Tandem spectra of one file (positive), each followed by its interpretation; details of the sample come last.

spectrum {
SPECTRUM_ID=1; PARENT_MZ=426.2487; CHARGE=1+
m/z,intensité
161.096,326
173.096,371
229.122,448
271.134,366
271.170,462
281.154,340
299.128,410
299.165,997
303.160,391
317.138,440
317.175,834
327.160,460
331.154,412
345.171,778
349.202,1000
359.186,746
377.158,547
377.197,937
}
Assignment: C22H36NO7+; most likely C22H32O7 as [M+NH4]+. No structure assigned. Confidence 0.98. It comes off at 9.2 min.
Annotated peaks: 161.096 C11H13O+; 229.122 C15H17O2+; 281.154 C19H21O2+; 299.165 C19H23O3+; 317.175 C19H25O4+; 327.160 C20H23O4+; 331.154 C19H23O5+; 345.171 C20H25O5+; 349.202 C20H29O5+; 359.186 C21H27O5+; 377.197 C21H29O6+

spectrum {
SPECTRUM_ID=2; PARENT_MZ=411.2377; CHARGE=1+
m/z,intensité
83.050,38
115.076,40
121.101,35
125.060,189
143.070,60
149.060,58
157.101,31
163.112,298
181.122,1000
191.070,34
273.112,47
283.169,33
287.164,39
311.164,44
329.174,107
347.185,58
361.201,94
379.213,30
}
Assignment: C22H35O7+; most likely C22H34O7 as [M+H]+. No structure assigned. Confidence 0.91. It comes off at 9.2 min.
Annotated peaks: 115.076 C6H11O2+; 125.060 C7H9O2+; 143.070 C7H11O3+; 149.060 C9H9O2+; 163.112 C11H15O+; 181.122 C11H17O2+; 311.164 C20H23O3+; 329.174 C20H25O4+; 347.185 C20H27O5+; 361.201 C21H29O5+

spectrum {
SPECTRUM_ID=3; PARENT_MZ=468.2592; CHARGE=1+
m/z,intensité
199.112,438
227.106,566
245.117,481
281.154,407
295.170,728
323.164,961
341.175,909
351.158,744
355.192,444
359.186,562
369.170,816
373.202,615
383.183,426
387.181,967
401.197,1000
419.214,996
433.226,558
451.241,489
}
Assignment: C24H38NO8+; most likely C24H34O8 as [M+NH4]+. No structure assigned. Confidence 0.98. It comes off at 9.3 min.
Annotated peaks: 199.112 C14H15O+; 227.106 C15H15O2+; 245.117 C15H17O3+; 323.164 C21H23O3+; 341.175 C21H25O4+; 351.158 C22H23O4+; 355.192 C22H27O4+; 359.186 C21H27O5+; 369.170 C22H25O5+; 373.202 C22H29O5+; 387.181 C22H27O6+; 401.197 C23H29O6+

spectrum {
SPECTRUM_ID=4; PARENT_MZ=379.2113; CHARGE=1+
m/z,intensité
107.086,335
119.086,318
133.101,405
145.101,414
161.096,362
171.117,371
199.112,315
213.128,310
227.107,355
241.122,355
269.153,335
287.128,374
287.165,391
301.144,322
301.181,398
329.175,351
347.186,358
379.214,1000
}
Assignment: The ion is C21H31O6+. Confidence 0.98. It comes off at 9.3 min.
Annotated peaks: 107.086 C8H11+; 119.086 C9H11+; 161.096 C11H13O+; 171.117 C13H15+; 199.112 C14H15O+; 213.128 C15H17O+; 269.153 C18H21O2+; 287.165 C18H23O3+; 301.144 C18H21O4+; 301.181 C19H25O3+; 329.175 C20H25O4+; 347.186 C20H27O5+; 379.214 C21H31O6+ precursor

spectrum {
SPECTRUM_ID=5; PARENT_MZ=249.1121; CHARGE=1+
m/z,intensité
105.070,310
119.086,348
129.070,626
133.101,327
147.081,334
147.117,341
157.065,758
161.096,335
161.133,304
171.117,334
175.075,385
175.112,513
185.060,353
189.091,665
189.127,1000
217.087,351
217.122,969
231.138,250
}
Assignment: The ion is C14H17O4+. Confidence 1.00. It comes off at 9.4 min.
Annotated peaks: 105.070 C8H9+; 119.086 C9H11+; 129.070 C10H9+; 147.081 C10H11O+; 147.117 C11H15+; 157.065 C11H9O+; 161.096 C11H13O+; 161.133 C12H17+; 171.117 C13H15+; 175.075 C11H11O2+; 175.112 C12H15O+; 185.060 C12H9O2+; 189.091 C12H13O2+; 217.087 C13H13O3+

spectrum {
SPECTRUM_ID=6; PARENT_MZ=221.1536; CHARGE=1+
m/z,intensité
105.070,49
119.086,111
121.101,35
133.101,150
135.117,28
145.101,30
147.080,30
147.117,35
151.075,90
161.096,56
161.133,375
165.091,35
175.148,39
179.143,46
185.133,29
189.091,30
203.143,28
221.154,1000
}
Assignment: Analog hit: Walleminone | C=C1CC(O)C(O)C(C)C(=O)CC2C1CC2(C)C | [M+H-H2O]+ | delta -14.0157 | -CH2. Ion formula C14H21O2+. Treat the relationship as a lead only. It comes off at 9.6 min.
Annotated peaks: 105.070 C8H9+; 119.086 C9H11+; 121.101 C9H13+; 135.117 C10H15+; 147.080 C10H11O+; 147.117 C11H15+; 151.075 C9H11O2+; 161.096 C11H13O+; 161.133 C12H17+; 165.091 C10H13O2+; 175.148 C13H19+; 185.133 C14H17+; 203.143 C14H19O+; 221.154 C14H21O2+ precursor

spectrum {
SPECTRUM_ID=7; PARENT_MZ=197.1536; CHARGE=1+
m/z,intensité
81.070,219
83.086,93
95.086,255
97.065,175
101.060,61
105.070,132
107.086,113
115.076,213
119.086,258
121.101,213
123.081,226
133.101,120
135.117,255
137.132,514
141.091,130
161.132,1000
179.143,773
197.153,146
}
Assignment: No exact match. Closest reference: 3-hydroxylauric acid, CCCCCCCCCC(O)CC(=O)O ([M+H-H2O]+ 199.1693), shifted by -2.0157 (-H2). Ion formula C12H21O2+. The scaffold is a hypothesis. It comes off at 9.7 min.
Annotated peaks: 81.070 C6H9+; 83.086 C6H11+; 95.086 C7H11+; 97.065 C6H9O+; 101.060 C5H9O2+; 105.070 C8H9+; 107.086 C8H11+; 115.076 C6H11O2+; 119.086 C9H11+; 121.101 C9H13+; 123.081 C8H11O+; 135.117 C10H15+; 137.132 C10H17+; 141.091 C8H13O2+; 161.132 C12H17+; 179.143 C12H19O+; 197.153 C12H21O2+ precursor

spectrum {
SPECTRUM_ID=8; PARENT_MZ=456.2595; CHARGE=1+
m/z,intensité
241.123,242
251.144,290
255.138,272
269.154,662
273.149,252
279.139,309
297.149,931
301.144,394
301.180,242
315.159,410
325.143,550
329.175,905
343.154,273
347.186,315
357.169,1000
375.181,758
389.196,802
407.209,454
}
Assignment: C23H38NO8+; most likely C23H34O8 as [M+NH4]+. No structure assigned. Confidence 0.99. It comes off at 9.8 min.
Annotated peaks: 241.123 C16H17O2+; 325.143 C20H21O4+; 329.175 C20H25O4+; 343.154 C20H23O5+; 347.186 C20H27O5+; 357.169 C21H25O5+; 375.181 C21H27O6+; 389.196 C22H29O6+; 407.209 C22H31O7+

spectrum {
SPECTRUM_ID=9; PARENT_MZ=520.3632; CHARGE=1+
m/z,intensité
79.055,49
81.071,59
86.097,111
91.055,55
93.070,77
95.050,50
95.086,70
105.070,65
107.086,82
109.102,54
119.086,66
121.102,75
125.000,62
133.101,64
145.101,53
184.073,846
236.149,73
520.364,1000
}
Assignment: Precursor ion composition C30H50NO6+; no structure assigned. It comes off at 9.9 min.
Annotated peaks: 79.055 C6H7+; 81.071 C6H9+; 86.097 C5H12N+; 91.055 C7H7+; 93.070 C7H9+; 95.050 C6H7O+; 95.086 C7H11+; 105.070 C8H9+; 107.086 C8H11+; 109.102 C8H13+; 119.086 C9H11+; 121.102 C9H13+; 184.073 C9H12O4+•; 236.149 C10H22NO5+; 520.364 C30H50NO6+ precursor

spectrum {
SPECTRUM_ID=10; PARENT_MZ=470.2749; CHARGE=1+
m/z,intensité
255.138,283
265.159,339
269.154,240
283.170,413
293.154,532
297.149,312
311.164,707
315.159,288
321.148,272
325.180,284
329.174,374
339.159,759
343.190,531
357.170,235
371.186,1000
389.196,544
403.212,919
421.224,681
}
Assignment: C24H40NO8+; most likely C24H36O8 as [M+NH4]+. No structure assigned. Confidence 0.98. It comes off at 9.9 min.
Annotated peaks: 255.138 C17H19O2+; 325.180 C21H25O3+; 339.159 C21H23O4+; 343.190 C21H27O4+; 357.170 C21H25O5+; 371.186 C22H27O5+; 389.196 C22H29O6+; 403.212 C23H31O6+; 421.224 C23H33O7+

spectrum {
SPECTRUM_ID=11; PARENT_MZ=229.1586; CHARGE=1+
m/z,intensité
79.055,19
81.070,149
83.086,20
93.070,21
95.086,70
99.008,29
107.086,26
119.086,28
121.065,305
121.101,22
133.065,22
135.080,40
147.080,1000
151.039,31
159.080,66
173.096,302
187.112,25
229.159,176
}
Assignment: The ion is C16H21O+. Confidence 1.00. It comes off at 10.0 min.
Annotated peaks: 81.070 C6H9+; 95.086 C7H11+; 121.065 C8H9O+; 135.080 C9H11O+; 147.080 C10H11O+; 159.080 C11H11O+; 229.159 C16H21O+ precursor

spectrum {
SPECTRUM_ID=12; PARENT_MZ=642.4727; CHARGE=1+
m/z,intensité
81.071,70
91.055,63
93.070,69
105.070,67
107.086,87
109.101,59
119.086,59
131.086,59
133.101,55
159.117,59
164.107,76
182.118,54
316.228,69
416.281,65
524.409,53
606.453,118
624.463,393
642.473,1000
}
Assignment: The ion is C39H64NO6+. Confidence 0.97. It comes off at 10.1 min.
Annotated peaks: 81.071 C6H9+; 91.055 C7H7+; 93.070 C7H9+; 105.070 C8H9+; 107.086 C8H11+; 109.101 C8H13+; 119.086 C9H11+; 131.086 C10H11+; 159.117 C12H15+; 164.107 C10H14NO+; 182.118 C10H16NO2+; 316.228 C20H30NO2+; 416.281 C25H38NO4+; 606.453 C39H60NO4+; 624.463 C39H62NO5+; 642.473 C39H64NO6+ precursor

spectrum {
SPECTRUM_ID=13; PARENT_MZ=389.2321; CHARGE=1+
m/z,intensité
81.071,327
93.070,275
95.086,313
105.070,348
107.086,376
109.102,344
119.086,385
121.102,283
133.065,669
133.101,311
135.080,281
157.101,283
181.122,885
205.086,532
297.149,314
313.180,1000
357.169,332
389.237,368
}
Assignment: The ion is C23H33O5+. Confidence 0.99. It comes off at 10.2 min.
Annotated peaks: 81.071 C6H9+; 93.070 C7H9+; 95.086 C7H11+; 105.070 C8H9+; 107.086 C8H11+; 109.102 C8H13+; 119.086 C9H11+; 121.102 C9H13+; 133.065 C9H9O+; 135.080 C9H11O+; 181.122 C11H17O2+; 205.086 C12H13O3+; 313.180 C20H25O3+; 389.237 C23H33O5+ precursor

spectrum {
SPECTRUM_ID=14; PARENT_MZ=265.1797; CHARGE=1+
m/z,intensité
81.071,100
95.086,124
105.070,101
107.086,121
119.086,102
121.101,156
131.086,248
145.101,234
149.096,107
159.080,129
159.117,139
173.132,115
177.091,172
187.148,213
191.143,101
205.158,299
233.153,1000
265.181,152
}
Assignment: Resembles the [M+H]+ spectrum of 9a-hydroxy-3,4a,5-trimethyl-5,6,7,8,8a,9-hexahydro-4H-benzo[f][1]benzofuran-2-one (CC1=C2CC3(C)C(C)CCCC3CC2(O)OC1=O, m/z 251.1642); the precursor differs by +CH2. Ion C16H25O3+, neutral C16H24O3. The scaffold is a hypothesis. It comes off at 10.2 min.
Annotated peaks: 81.071 C6H9+; 95.086 C7H11+; 105.070 C8H9+; 107.086 C8H11+; 119.086 C9H11+; 121.101 C9H13+; 131.086 C10H11+; 149.096 C10H13O+; 159.117 C12H15+; 173.132 C13H17+; 177.091 C11H13O2+; 187.148 C14H19+; 205.158 C14H21O+; 233.153 C15H21O2+; 265.181 C16H25O3+ precursor

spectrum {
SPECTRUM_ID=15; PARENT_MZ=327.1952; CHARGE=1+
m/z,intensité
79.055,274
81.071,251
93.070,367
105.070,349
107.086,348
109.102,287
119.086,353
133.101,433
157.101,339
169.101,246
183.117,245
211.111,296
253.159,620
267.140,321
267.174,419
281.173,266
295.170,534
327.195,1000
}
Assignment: The ion is C21H27O3+. Confidence 1.00. It comes off at 10.4 min.
Annotated peaks: 79.055 C6H7+; 81.071 C6H9+; 93.070 C7H9+; 105.070 C8H9+; 107.086 C8H11+; 109.102 C8H13+; 119.086 C9H11+; 169.101 C13H13+; 183.117 C14H15+; 211.111 C15H15O+; 253.159 C18H21O+; 267.174 C19H23O+; 295.170 C20H23O2+; 327.195 C21H27O3+ precursor

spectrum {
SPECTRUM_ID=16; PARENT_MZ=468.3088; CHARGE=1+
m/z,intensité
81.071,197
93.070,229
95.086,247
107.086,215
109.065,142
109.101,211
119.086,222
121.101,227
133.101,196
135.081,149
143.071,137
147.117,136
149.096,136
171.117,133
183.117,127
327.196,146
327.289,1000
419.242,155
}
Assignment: [M+H]+ of LPE 17:0, C22H46NO7P (rule-based lipid annotation). It comes off at 10.4 min.
Annotated peaks: 81.071 C6H9+; 93.070 C7H9+; 95.086 C7H11+; 107.086 C8H11+; 109.065 C7H9O+; 109.101 C8H13+; 119.086 C9H11+; 121.101 C9H13+; 135.081 C9H11O+; 143.071 C7H11O3+; 147.117 C11H15+; 149.096 C10H13O+; 171.117 C13H15+; 183.117 C14H15+; 327.289 C20H39O3+

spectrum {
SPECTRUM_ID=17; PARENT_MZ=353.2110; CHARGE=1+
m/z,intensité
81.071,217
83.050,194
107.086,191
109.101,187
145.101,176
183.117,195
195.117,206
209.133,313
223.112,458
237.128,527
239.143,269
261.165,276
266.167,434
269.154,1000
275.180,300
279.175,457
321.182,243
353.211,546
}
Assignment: The ion is C23H29O3+. Confidence 0.99. It comes off at 10.5 min.
Annotated peaks: 81.071 C6H9+; 83.050 C5H7O+; 107.086 C8H11+; 109.101 C8H13+; 183.117 C14H15+; 195.117 C15H15+; 209.133 C16H17+; 223.112 C16H15O+; 237.128 C17H17O+; 239.143 C17H19O+; 266.167 C19H22O+•; 269.154 C18H21O2+; 275.180 C21H23+; 279.175 C20H23O+; 353.211 C23H29O3+ precursor

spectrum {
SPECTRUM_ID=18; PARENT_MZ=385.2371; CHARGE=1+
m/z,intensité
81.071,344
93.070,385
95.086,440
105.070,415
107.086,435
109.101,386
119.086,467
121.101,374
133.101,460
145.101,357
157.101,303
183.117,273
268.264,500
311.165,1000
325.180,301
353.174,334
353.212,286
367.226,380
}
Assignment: The ion is C24H33O4+. Confidence 1.00. It comes off at 10.5 min.
Annotated peaks: 81.071 C6H9+; 93.070 C7H9+; 95.086 C7H11+; 105.070 C8H9+; 107.086 C8H11+; 109.101 C8H13+; 119.086 C9H11+; 121.101 C9H13+; 183.117 C14H15+; 311.165 C20H23O3+; 325.180 C21H25O3+; 353.212 C23H29O3+

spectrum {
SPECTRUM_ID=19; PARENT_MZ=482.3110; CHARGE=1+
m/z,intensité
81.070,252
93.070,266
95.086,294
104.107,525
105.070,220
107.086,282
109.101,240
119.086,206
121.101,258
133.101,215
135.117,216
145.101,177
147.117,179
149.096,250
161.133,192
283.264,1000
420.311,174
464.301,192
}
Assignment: The ion is C26H44NO7+. Confidence 0.99. It comes off at 10.5 min.
Annotated peaks: 81.070 C6H9+; 93.070 C7H9+; 95.086 C7H11+; 104.107 C5H14NO+; 105.070 C8H9+; 107.086 C8H11+; 109.101 C8H13+; 119.086 C9H11+; 121.101 C9H13+; 135.117 C10H15+; 147.117 C11H15+; 149.096 C10H13O+; 161.133 C12H17+; 283.264 C18H35O2+; 420.311 C25H42NO4+; 464.301 C26H42NO6+

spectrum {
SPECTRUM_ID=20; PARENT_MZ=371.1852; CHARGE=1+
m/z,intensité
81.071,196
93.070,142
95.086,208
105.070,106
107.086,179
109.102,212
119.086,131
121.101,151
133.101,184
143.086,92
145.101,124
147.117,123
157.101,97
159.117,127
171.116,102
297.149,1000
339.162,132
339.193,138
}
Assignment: The ion is C22H27O5+. Confidence 0.98. It comes off at 10.6 min.
Annotated peaks: 81.071 C6H9+; 93.070 C7H9+; 95.086 C7H11+; 105.070 C8H9+; 107.086 C8H11+; 109.102 C8H13+; 119.086 C9H11+; 121.101 C9H13+; 143.086 C11H11+; 147.117 C11H15+; 159.117 C12H15+; 171.116 C13H15+; 297.149 C19H21O3+

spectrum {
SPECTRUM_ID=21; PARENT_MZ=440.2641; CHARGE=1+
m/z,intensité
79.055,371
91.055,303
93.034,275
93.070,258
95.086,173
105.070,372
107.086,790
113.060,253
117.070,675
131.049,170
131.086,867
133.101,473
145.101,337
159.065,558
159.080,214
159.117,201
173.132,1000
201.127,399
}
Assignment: C23H38NO7+; most likely C23H34O7 as [M+NH4]+. No structure assigned. Confidence 0.99. It comes off at 10.6 min.
Annotated peaks: 79.055 C6H7+; 91.055 C7H7+; 93.034 C6H5O+; 93.070 C7H9+; 95.086 C7H11+; 105.070 C8H9+; 107.086 C8H11+; 113.060 C6H9O2+; 117.070 C9H9+; 131.049 C9H7O+; 131.086 C10H11+; 159.065 C7H11O4+; 159.080 C11H11O+; 159.117 C12H15+; 173.132 C13H17+; 201.127 C14H17O+

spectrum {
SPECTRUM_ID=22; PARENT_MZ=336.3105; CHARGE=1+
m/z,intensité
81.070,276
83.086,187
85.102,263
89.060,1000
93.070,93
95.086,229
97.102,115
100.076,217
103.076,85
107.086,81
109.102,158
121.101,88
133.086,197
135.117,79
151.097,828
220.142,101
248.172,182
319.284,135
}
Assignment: The ion is C18H42NO4+. Confidence 0.99. It comes off at 10.8 min.
Annotated peaks: 81.070 C6H9+; 83.086 C6H11+; 85.102 C6H13+; 93.070 C7H9+; 95.086 C7H11+; 97.102 C7H13+; 103.076 C5H11O2+; 107.086 C8H11+; 109.102 C8H13+; 121.101 C9H13+; 135.117 C10H15+; 151.097 C6H15O4+

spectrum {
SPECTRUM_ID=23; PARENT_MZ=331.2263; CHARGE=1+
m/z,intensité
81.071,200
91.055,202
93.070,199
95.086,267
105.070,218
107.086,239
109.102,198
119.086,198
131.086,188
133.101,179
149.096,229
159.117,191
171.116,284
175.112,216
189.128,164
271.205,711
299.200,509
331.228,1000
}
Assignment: The ion is C21H31O3+. Confidence 1.00. It comes off at 10.8 min.
Annotated peaks: 81.071 C6H9+; 91.055 C7H7+; 93.070 C7H9+; 95.086 C7H11+; 105.070 C8H9+; 107.086 C8H11+; 109.102 C8H13+; 119.086 C9H11+; 131.086 C10H11+; 149.096 C10H13O+; 159.117 C12H15+; 171.116 C13H15+; 175.112 C12H15O+; 189.128 C13H17O+; 271.205 C19H27O+; 299.200 C20H27O2+; 331.228 C21H31O3+ precursor

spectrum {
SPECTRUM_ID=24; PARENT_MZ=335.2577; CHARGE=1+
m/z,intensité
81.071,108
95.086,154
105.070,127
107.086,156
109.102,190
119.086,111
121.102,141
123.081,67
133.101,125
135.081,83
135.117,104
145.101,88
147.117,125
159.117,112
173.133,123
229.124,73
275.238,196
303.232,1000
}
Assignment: The ion is C21H35O3+. Confidence 1.00. It comes off at 11.0 min.
Annotated peaks: 81.071 C6H9+; 95.086 C7H11+; 105.070 C8H9+; 107.086 C8H11+; 109.102 C8H13+; 119.086 C9H11+; 121.102 C9H13+; 123.081 C8H11O+; 135.081 C9H11O+; 135.117 C10H15+; 147.117 C11H15+; 159.117 C12H15+; 173.133 C13H17+; 275.238 C19H31O+; 303.232 C20H31O2+

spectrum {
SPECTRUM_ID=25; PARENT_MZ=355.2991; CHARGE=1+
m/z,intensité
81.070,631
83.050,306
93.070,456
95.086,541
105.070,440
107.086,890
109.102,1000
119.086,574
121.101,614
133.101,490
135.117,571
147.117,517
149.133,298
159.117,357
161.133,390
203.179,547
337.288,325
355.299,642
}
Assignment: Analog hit: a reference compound | CC(C=O)=CCCC(C)C1CCC(C)C12CC=C(C)C(O)C2 | [M+H-H2O]+ | delta +68.0626 | +C5H8. That gives C25H39O+. The link is tentative. It comes off at 11.2 min.
Annotated peaks: 81.070 C6H9+; 93.070 C7H9+; 95.086 C7H11+; 105.070 C8H9+; 107.086 C8H11+; 109.102 C8H13+; 119.086 C9H11+; 121.101 C9H13+; 135.117 C10H15+; 147.117 C11H15+; 149.133 C11H17+; 159.117 C12H15+; 161.133 C12H17+; 203.179 C15H23+; 355.299 C25H39O+ precursor

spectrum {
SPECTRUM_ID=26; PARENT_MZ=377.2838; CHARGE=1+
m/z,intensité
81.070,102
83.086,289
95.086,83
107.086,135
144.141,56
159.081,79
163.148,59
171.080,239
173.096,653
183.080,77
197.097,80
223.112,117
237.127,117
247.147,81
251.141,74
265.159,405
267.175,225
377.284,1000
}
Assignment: The ion is C27H37O+. Confidence 1.00. It comes off at 12.1 min.
Annotated peaks: 81.070 C6H9+; 83.086 C6H11+; 95.086 C7H11+; 107.086 C8H11+; 159.081 C11H11O+; 163.148 C12H19+; 171.080 C12H11O+; 183.080 C13H11O+; 197.097 C14H13O+; 223.112 C16H15O+; 265.159 C19H21O+; 267.175 C19H23O+; 377.284 C27H37O+ precursor

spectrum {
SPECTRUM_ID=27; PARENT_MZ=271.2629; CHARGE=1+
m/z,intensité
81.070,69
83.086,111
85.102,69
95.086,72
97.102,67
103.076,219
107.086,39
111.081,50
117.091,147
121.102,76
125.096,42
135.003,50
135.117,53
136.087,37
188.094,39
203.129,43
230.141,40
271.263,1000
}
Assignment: C17H35O2+; most likely C17H34O2 as [M+H]+. No structure assigned. Confidence 0.94. It comes off at 12.1 min.
Annotated peaks: 81.070 C6H9+; 83.086 C6H11+; 85.102 C6H13+; 95.086 C7H11+; 97.102 C7H13+; 103.076 C5H11O2+; 107.086 C8H11+; 111.081 C7H11O+; 117.091 C6H13O2+; 121.102 C9H13+; 125.096 C8H13O+; 135.117 C10H15+; 271.263 C17H35O2+ precursor

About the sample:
Source given for the study: environmental samples
Instrument: Q Exactive
Preparation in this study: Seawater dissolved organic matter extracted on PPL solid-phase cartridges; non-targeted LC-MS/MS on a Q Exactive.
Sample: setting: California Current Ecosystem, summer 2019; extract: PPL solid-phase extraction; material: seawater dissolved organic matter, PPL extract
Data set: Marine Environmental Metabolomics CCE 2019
